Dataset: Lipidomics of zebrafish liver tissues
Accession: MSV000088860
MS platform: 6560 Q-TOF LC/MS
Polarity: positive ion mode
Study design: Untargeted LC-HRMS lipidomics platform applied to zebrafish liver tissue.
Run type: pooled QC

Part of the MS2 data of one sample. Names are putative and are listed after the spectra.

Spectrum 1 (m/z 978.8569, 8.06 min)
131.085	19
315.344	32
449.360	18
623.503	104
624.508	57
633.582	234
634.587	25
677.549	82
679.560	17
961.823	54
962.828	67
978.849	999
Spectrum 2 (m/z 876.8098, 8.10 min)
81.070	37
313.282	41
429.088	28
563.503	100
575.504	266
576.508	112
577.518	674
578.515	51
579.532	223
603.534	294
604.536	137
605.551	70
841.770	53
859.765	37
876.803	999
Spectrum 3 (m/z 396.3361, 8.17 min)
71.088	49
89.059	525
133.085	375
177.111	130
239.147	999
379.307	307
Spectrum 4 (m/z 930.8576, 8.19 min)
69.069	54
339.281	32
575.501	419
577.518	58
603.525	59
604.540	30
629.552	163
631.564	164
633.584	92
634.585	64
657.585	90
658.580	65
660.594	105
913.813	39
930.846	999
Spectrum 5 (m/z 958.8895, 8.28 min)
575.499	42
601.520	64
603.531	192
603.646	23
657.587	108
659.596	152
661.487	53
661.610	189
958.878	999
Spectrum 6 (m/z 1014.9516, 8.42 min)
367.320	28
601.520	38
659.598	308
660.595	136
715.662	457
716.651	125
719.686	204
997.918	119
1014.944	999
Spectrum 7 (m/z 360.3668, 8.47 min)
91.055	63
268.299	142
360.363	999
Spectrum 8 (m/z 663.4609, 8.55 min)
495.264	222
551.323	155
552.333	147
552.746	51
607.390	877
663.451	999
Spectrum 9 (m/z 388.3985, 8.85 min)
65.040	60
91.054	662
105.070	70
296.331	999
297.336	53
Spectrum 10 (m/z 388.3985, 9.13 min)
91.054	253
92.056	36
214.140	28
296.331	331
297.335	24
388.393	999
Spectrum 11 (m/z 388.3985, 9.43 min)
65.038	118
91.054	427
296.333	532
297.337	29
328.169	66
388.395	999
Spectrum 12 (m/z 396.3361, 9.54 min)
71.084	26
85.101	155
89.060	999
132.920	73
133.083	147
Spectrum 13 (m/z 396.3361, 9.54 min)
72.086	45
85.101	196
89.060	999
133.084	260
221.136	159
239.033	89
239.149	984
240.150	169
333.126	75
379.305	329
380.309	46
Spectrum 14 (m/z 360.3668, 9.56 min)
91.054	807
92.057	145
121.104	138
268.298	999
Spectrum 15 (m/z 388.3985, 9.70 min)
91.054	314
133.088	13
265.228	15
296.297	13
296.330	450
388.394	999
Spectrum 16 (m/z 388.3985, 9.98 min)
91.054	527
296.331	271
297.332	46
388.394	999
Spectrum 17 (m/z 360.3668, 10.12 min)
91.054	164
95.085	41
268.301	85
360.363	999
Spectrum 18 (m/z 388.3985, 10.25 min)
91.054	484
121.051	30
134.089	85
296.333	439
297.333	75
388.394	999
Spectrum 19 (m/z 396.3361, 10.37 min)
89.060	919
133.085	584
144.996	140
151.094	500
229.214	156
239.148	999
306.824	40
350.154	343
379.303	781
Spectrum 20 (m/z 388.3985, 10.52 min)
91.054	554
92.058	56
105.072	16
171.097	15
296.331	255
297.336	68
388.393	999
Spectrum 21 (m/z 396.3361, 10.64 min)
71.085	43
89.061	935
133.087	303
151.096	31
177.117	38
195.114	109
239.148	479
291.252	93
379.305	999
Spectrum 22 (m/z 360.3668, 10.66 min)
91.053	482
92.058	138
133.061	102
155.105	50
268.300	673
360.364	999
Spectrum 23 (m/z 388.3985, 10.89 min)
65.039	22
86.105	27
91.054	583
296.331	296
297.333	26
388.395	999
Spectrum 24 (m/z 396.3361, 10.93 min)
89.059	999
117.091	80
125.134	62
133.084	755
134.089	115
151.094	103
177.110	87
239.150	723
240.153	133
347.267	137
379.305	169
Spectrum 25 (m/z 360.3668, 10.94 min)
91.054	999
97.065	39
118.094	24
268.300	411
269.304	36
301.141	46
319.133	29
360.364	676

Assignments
1 (978.8569): Ion C63H112NO6+, likely [M+NH4]+ of C63H108O6; structure open. Likely class: Glycerolipids.
Fragment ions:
  978.849 = C63H112NO6+ (precursor)
  962.828 = C63H110O6+•
  961.823 = C63H109O6+
  677.549 = C45H73O4+
  633.582 = C41H77O4+
  624.508 = C41H68O4+•
  623.503 = C41H67O4+
  449.360 = C28H49O4+
  131.085 = C10H11+
2 (876.8098): Lipid: TG 52:2 (C55H102O6, [M+NH4]+).
Fragment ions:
  876.803 = C55H106NO6+ (precursor)
  605.551 = C39H73O4+
  603.534 = C39H71O4+
  579.532 = C37H71O4+
  578.515 = C36H68NO4+
  577.518 = C37H69O4+
  575.504 = C37H67O4+
  563.503 = C36H67O4+
  81.070 = C6H9+
3 (396.3361): Ion C20H46NO6+, likely [M+NH4]+ of C20H42O6; structure open. Likely class: Organooxygen compounds. (p = 0.99).
Chance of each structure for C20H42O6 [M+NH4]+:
  2-[2-[2-[2-(2-decoxyethoxy)ethoxy]ethoxy]ethoxy]ethanol, CCCCCCCCCCOCCOCCOCCOCCOCCO 0.56
  CCCCC(C)CCCCOCCOCCOCCOCCOCCO 0.06
  CCCCCC(CCC)COCCOCCOCCOCCOCCO 0.04
  other 0.34
Fragment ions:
  379.307 = C20H43O6+
  239.147 = C10H23O6+
  177.111 = C8H17O4+
  133.085 = C6H13O3+
  89.059 = C4H9O2+
4 (930.8576): Ion formula C59H112NO6+; adduct and structure open. Likely class: Glycerolipids. (p = 1.00).
Fragment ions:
  930.846 = C59H112NO6+ (precursor)
  660.594 = C42H78NO4+
  658.580 = C42H76NO4+
  657.585 = C43H77O4+
  633.584 = C41H77O4+
  631.564 = C41H75O4+
  629.552 = C41H73O4+
  603.525 = C38H69NO4+•
  577.518 = C37H69O4+
  575.501 = C37H67O4+
  69.069 = C5H9+
5 (958.8895): Ion formula C61H116NO6+; adduct and structure open. (p = 1.00).
Fragment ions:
  958.878 = C61H116NO6+ (precursor)
  661.610 = C43H81O4+
  659.596 = C43H79O4+
  603.646 = C42H83O+
  603.531 = C39H71O4+
  601.520 = C39H69O4+
  575.499 = C37H67O4+
6 (1014.9516): Ion formula C65H124NO6+; adduct and structure open. Likely class: Glycerolipids.
Fragment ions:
  1014.944 = C65H124NO6+ (precursor)
  997.918 = C65H121O6+
  719.686 = C47H91O4+
  716.651 = C46H86NO4+
  715.662 = C47H87O4+
  660.595 = C42H78NO4+
  659.598 = C43H79O4+
  601.520 = C39H69O4+
  367.320 = C23H43O3+
7 (360.3668): [M]+ of C25H46N: Cetalkonium, CCCCCCCCCCCCCCCC[N+](C)(C)Cc1ccccc1, or an isomer much like it. Likely class: Benzene and substituted derivatives. (p = 0.95).
Chance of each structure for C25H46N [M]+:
  Cetalkonium, CCCCCCCCCCCCCCCC[N+](C)(C)Cc1ccccc1 0.46
  other 0.54
Fragment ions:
  360.363 = C25H46N+ (precursor)
  268.299 = C18H38N+
8 (663.4609): Ion C42H64O4P+, likely [M+H]+ of C42H63O4P; structure open. Likely class: Organic phosphoric acids and derivatives.
Chance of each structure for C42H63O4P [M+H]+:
  Tris(2,4-di-tert-butylphenyl)phosphate, CC(C)(C)c1ccc(OP(=O)(Oc2ccc(C(C)(C)C)cc2C(C)(C)C)Oc2ccc(C(C)(C)C)cc2C(C)(C)C)c(C(C)(C)C)c1 0.30
  CC(C)(C)c1cc(OP(=O)(Oc2ccc(C(C)(C)C)cc2C(C)(C)C)Oc2ccc(C(C)(C)C)cc2C(C)(C)C)cc(C(C)(C)C)c1 0.05
  tris(2,6-ditert-butylphenyl) phosphate, CC(C)(C)c1cccc(C(C)(C)C)c1OP(=O)(Oc1c(C(C)(C)C)cccc1C(C)(C)C)Oc1c(C(C)(C)C)cccc1C(C)(C)C 0.05
  tris(2,5-ditert-butylphenyl) phosphate, CC(C)(C)c1ccc(C(C)(C)C)c(OP(=O)(Oc2cc(C(C)(C)C)ccc2C(C)(C)C)Oc2cc(C(C)(C)C)ccc2C(C)(C)C)c1 0.05
  other 0.55
Fragment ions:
  663.451 = C42H64O4P+ (precursor)
  607.390 = C38H56O4P+
  552.333 = C34H49O4P+•
  495.264 = C30H40O4P+
9 (388.3985): [M]+ of C27H50N: N-Benzyldimethylstearyl ammonium, CCCCCCCCCCCCCCCCCC[N+](C)(C)Cc1ccccc1, or an isomer much like it. Likely class: Benzene and substituted derivatives. (p = 0.96).
Chance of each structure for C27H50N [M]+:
  N-Benzyldimethylstearyl ammonium, CCCCCCCCCCCCCCCCCC[N+](C)(C)Cc1ccccc1 0.96
  other 0.04
Fragment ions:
  296.331 = C20H42N+
  105.070 = C8H9+
  91.054 = C7H7+
  65.040 = C5H5+
10 (388.3985): [M]+ of C27H50N: N-Benzyldimethylstearyl ammonium, CCCCCCCCCCCCCCCCCC[N+](C)(C)Cc1ccccc1, or an isomer much like it. Likely class: Benzene and substituted derivatives. (p = 0.96).
Chance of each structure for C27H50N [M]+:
  N-Benzyldimethylstearyl ammonium, CCCCCCCCCCCCCCCCCC[N+](C)(C)Cc1ccccc1 0.96
  other 0.04
Fragment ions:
  388.393 = C27H50N+ (precursor)
  296.331 = C20H42N+
  91.054 = C7H7+
11 (388.3985): [M]+ of C27H50N: N-Benzyldimethylstearyl ammonium, CCCCCCCCCCCCCCCCCC[N+](C)(C)Cc1ccccc1, or an isomer much like it. Likely class: Benzene and substituted derivatives. (p = 0.95).
Chance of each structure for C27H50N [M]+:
  N-Benzyldimethylstearyl ammonium, CCCCCCCCCCCCCCCCCC[N+](C)(C)Cc1ccccc1 0.95
  other 0.05
Fragment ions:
  388.395 = C27H50N+ (precursor)
  296.333 = C20H42N+
  91.054 = C7H7+
  65.038 = C5H5+
12 (396.3361): Ion C20H46NO6+, likely [M+NH4]+ of C20H42O6; structure open.
Chance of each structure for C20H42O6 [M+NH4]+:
  2-[2-[2-[2-(2-decoxyethoxy)ethoxy]ethoxy]ethoxy]ethanol, CCCCCCCCCCOCCOCCOCCOCCOCCO 0.14
  CCCCCCCCC(C)OCCOCCOCCOCCOCCO 0.13
  CCCCCCC(C)CCOCCOCCOCCOCCOCCO 0.04
  CCCCCCCC(CC)OCCOCCOCCOCCOCCO 0.03
  other 0.66
Fragment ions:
  89.060 = C4H9O2+
  85.101 = C6H13+
13 (396.3361): Ion C20H46NO6+, likely [M+NH4]+ of C20H42O6; structure open. Likely class: Organooxygen compounds. (p = 0.96).
Chance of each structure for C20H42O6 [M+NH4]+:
  2-[2-[2-[2-(2-decoxyethoxy)ethoxy]ethoxy]ethoxy]ethanol, CCCCCCCCCCOCCOCCOCCOCCOCCO 0.54
  CCCCC(C)CCCCOCCOCCOCCOCCOCCO 0.06
  CCCCCC(CCC)COCCOCCOCCOCCOCCO 0.04
  other 0.36
Fragment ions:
  379.305 = C20H43O6+
  239.149 = C10H23O6+
  89.060 = C4H9O2+
  85.101 = C6H13+
14 (360.3668): [M]+ of C25H46N: Cetalkonium, CCCCCCCCCCCCCCCC[N+](C)(C)Cc1ccccc1, or an isomer much like it. Likely class: Benzene and substituted derivatives. (p = 0.95).
Chance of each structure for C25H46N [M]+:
  Cetalkonium, CCCCCCCCCCCCCCCC[N+](C)(C)Cc1ccccc1 0.95
  other 0.05
Fragment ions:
  268.298 = C18H38N+
  91.054 = C7H7+
15 (388.3985): [M]+ of C27H50N: N-Benzyldimethylstearyl ammonium, CCCCCCCCCCCCCCCCCC[N+](C)(C)Cc1ccccc1, or an isomer much like it. Likely class: Benzene and substituted derivatives.
Chance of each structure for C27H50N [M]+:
  N-Benzyldimethylstearyl ammonium, CCCCCCCCCCCCCCCCCC[N+](C)(C)Cc1ccccc1 0.97
  other 0.03
Fragment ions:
  388.394 = C27H50N+ (precursor)
  296.330 = C20H42N+
  91.054 = C7H7+
16 (388.3985): [M]+ of C27H50N: N-Benzyldimethylstearyl ammonium, CCCCCCCCCCCCCCCCCC[N+](C)(C)Cc1ccccc1, or an isomer much like it. (p = 0.97).
Chance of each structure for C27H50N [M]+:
  N-Benzyldimethylstearyl ammonium, CCCCCCCCCCCCCCCCCC[N+](C)(C)Cc1ccccc1 0.97
  other 0.03
Fragment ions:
  388.394 = C27H50N+ (precursor)
  296.331 = C20H42N+
  91.054 = C7H7+
17 (360.3668): [M]+ of C25H46N: Cetalkonium, CCCCCCCCCCCCCCCC[N+](C)(C)Cc1ccccc1, or an isomer much like it. Likely class: Benzene and substituted derivatives. (p = 0.92).
Chance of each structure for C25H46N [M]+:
  Cetalkonium, CCCCCCCCCCCCCCCC[N+](C)(C)Cc1ccccc1 0.92
  other 0.08
Fragment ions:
  360.363 = C25H46N+ (precursor)
  268.301 = C18H38N+
  95.085 = C7H11+
  91.054 = C7H7+
18 (388.3985): [M]+ of C27H50N: N-Benzyldimethylstearyl ammonium, CCCCCCCCCCCCCCCCCC[N+](C)(C)Cc1ccccc1, or an isomer much like it. (p = 0.96).
Chance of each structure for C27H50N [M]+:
  N-Benzyldimethylstearyl ammonium, CCCCCCCCCCCCCCCCCC[N+](C)(C)Cc1ccccc1 0.96
  other 0.04
Fragment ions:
  388.394 = C27H50N+ (precursor)
  296.333 = C20H42N+
  91.054 = C7H7+
19 (396.3361): Ion C20H46NO6+, likely [M+NH4]+ of C20H42O6; structure open. Likely class: Organooxygen compounds. (p = 0.96).
Chance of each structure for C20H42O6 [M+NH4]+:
  2-[2-[2-[2-(2-decoxyethoxy)ethoxy]ethoxy]ethoxy]ethanol, CCCCCCCCCCOCCOCCOCCOCCOCCO 0.54
  CCCCC(C)CCCCOCCOCCOCCOCCOCCO 0.06
  CCCCCC(CCC)COCCOCCOCCOCCOCCO 0.04
  other 0.36
Fragment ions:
  379.303 = C20H43O6+
  239.148 = C10H23O6+
  133.085 = C6H13O3+
  89.060 = C4H9O2+
20 (388.3985): [M]+ of C27H50N: N-Benzyldimethylstearyl ammonium, CCCCCCCCCCCCCCCCCC[N+](C)(C)Cc1ccccc1, or an isomer much like it. Likely class: Benzene and substituted derivatives. (p = 0.96).
Chance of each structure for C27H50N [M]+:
  N-Benzyldimethylstearyl ammonium, CCCCCCCCCCCCCCCCCC[N+](C)(C)Cc1ccccc1 0.96
  other 0.04
Fragment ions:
  388.393 = C27H50N+ (precursor)
  296.331 = C20H42N+
  91.054 = C7H7+
21 (396.3361): Ion C20H46NO6+, likely [M+NH4]+ of C20H42O6; structure open. Likely class: Organooxygen compounds. (p = 0.97).
Chance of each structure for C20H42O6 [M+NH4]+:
  2-[2-[2-[2-(2-decoxyethoxy)ethoxy]ethoxy]ethoxy]ethanol, CCCCCCCCCCOCCOCCOCCOCCOCCO 0.55
  CCCCC(C)CCCCOCCOCCOCCOCCOCCO 0.06
  CCCCCC(CCC)COCCOCCOCCOCCOCCO 0.04
  other 0.35
Fragment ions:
  379.305 = C20H43O6+
  291.252 = C16H35O4+
  239.148 = C10H23O6+
  133.087 = C6H13O3+
  71.085 = C5H11+
22 (360.3668): Ion formula C25H46N+; adduct and structure open. Likely class: Benzene and substituted derivatives.
Fragment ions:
  360.364 = C25H46N+ (precursor)
  268.300 = C18H38N+
  91.053 = C7H7+
23 (388.3985): [M]+ of C27H50N: N-Benzyldimethylstearyl ammonium, CCCCCCCCCCCCCCCCCC[N+](C)(C)Cc1ccccc1, or an isomer much like it. Likely class: Benzene and substituted derivatives.
Chance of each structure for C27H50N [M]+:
  N-Benzyldimethylstearyl ammonium, CCCCCCCCCCCCCCCCCC[N+](C)(C)Cc1ccccc1 0.96
  other 0.04
Fragment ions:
  388.395 = C27H50N+ (precursor)
  296.331 = C20H42N+
  91.054 = C7H7+
24 (396.3361): Ion C20H46NO6+, likely [M+NH4]+ of C20H42O6; structure open. Likely class: Organooxygen compounds.
Chance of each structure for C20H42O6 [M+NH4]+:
  2-[2-[2-[2-(2-decoxyethoxy)ethoxy]ethoxy]ethoxy]ethanol, CCCCCCCCCCOCCOCCOCCOCCOCCO 0.55
  CCCCC(C)CCCCOCCOCCOCCOCCOCCO 0.06
  CCCCCC(CCC)COCCOCCOCCOCCOCCO 0.04
  other 0.35
Fragment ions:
  379.305 = C20H43O6+
  239.150 = C10H23O6+
  117.091 = C6H13O2+
  89.059 = C4H9O2+
25 (360.3668): [M]+ of C25H46N: Cetalkonium, CCCCCCCCCCCCCCCC[N+](C)(C)Cc1ccccc1, or an isomer much like it. Likely class: Benzene and substituted derivatives.
Chance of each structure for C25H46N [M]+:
  Cetalkonium, CCCCCCCCCCCCCCCC[N+](C)(C)Cc1ccccc1 0.94
  other 0.06
Fragment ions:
  360.364 = C25H46N+ (precursor)
  268.300 = C18H38N+
  91.054 = C7H7+
